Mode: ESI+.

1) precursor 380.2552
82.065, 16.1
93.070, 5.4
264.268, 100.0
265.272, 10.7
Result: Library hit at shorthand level: SPBP 18:1;O2 | C18H38NO5P | [M+H]+. Retention 335 s.
Annotated peaks: 93.070: C7H9+ | 82.065: C5H8N+

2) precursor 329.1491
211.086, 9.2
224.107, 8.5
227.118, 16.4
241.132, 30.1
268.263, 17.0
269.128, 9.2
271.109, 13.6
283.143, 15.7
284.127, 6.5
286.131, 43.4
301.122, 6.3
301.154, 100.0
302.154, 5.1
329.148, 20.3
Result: C18H21N2O4+; most likely C18H20N2O4 as [M+H]+. No structure assigned. (p = 0.82). Retention 343 s.
Annotated peaks: 329.148: precursor | 301.154: C17H21N2O3+ (loss of CO) | 286.131: C16H18N2O3+• | 284.127: C17H18NO3+ (loss of CH3NO) | 283.143: C17H19N2O2+ (loss of CH2O2) | 269.128: C16H17N2O2+ (loss of C2H4O2) | 241.132: C15H17N2O+ (loss of C3H4O3) | 227.118: C14H15N2O+ | 224.107: C15H14NO+ | 211.086: C13H11N2O+
Possible structures for C18H20N2O4 [M+H]+ (probability): C=CC1=C(C)C(=Cc2[nH]c(C=O)c(CCC(=O)OC)c2C)NC1=O 0.07 | C=CC1=C(C)C(=O)NC1=Cc1[nH]c(C=O)c(CCC(=O)OC)c1C 0.06 | CCC1=C(C)C(=O)n2c1cc1c(C)c(CCC(=O)O)c(C)n1c2=O 0.04 | CCC1=C(C)C(=O)n2c1cc1c(C)c(CC(=O)OC)c(C)n1c2=O 0.03 | CCC1=C2CCc3c([nH]c(C=O)c3CCC(=O)OC)C=C2NC1=O 0.03 | none of these 0.77

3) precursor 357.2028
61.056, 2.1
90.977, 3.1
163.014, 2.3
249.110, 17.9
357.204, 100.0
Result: The ion is C20H30NaO4+. (p = 0.91). Retention 360 s.
Annotated peaks: 357.204: precursor | 249.110: C12H18NaO4+

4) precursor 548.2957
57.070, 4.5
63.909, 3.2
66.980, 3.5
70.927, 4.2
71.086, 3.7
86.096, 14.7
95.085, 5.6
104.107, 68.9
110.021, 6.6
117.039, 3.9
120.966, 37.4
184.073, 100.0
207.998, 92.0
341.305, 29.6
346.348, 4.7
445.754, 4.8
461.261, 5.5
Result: The ion is C24H48NNaO9P+. Class: Glycerophospholipids. (p = 0.97). Retention 397 s.
Annotated peaks: 341.305: C21H41O3+ | 207.998: C3H8NNaO6P+ | 110.021: C3H5NNaO2+ | 104.107: C5H14NO+ | 95.085: C7H11+ | 86.096: C5H12N+ | 57.070: C4H9+

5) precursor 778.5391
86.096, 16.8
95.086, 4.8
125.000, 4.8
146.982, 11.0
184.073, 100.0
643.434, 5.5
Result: C44H77NO8P+; most likely C44H76NO8P as [M+H]+. No structure assigned. Class: Glycerophospholipids. (p = 0.96). Retention 495 s.
Annotated peaks: 643.434: C35H64O8P+ | 184.073: C5H15NO4P+ | 125.000: C2H6O4P+ | 95.086: C7H11+ | 86.096: C5H12N+

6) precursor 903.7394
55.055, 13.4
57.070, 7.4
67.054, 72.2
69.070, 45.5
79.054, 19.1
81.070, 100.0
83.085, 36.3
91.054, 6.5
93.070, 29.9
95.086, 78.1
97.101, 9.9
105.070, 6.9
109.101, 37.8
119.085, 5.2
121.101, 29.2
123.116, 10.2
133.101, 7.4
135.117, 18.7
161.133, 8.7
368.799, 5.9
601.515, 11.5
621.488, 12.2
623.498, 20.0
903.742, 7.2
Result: C57H100NaO6+; most likely C57H100O6 as [M+Na]+. No structure assigned. Class: Glycerolipids. (p = 0.90). Retention 594 s.
Annotated peaks: 903.742: precursor | 623.498: C39H68NaO4+ | 621.488: C41H65O4+ | 601.515: C37H70NaO4+ | 161.133: C12H17+ | 135.117: C10H15+ | 133.101: C10H13+ | 123.116: C9H15+ | 121.101: C9H13+ | 119.085: C9H11+ | 109.101: C8H13+ | 105.070: C8H9+ | 97.101: C7H13+ | 95.086: C7H11+ | 93.070: C7H9+ | 91.054: C7H7+ | 83.085: C6H11+ | 81.070: C6H9+ | 79.054: C6H7+ | 69.070: C5H9+ | 67.054: C5H7+ | 57.070: C4H9+ | 55.055: C4H7+

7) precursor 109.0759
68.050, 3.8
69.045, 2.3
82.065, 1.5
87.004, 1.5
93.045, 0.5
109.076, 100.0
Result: The ion is C6H9N2+. (p = 1.00). Retention 702 s.
Annotated peaks: 109.076: precursor | 93.045: C5H5N2+ (loss of CH4) | 82.065: C5H8N+ (loss of HCN) | 69.045: C3H5N2+ (loss of C3H4) | 68.050: C4H6N+ (loss of C2H3N)

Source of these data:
Source: Mus musculus
Mass spectrometer: Q Exactive
Preparation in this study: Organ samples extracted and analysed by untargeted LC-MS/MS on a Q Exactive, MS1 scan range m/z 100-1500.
Sample metadata: sex: female; material: blood
Dataset: ABX 3D Mouse Plates 22-28
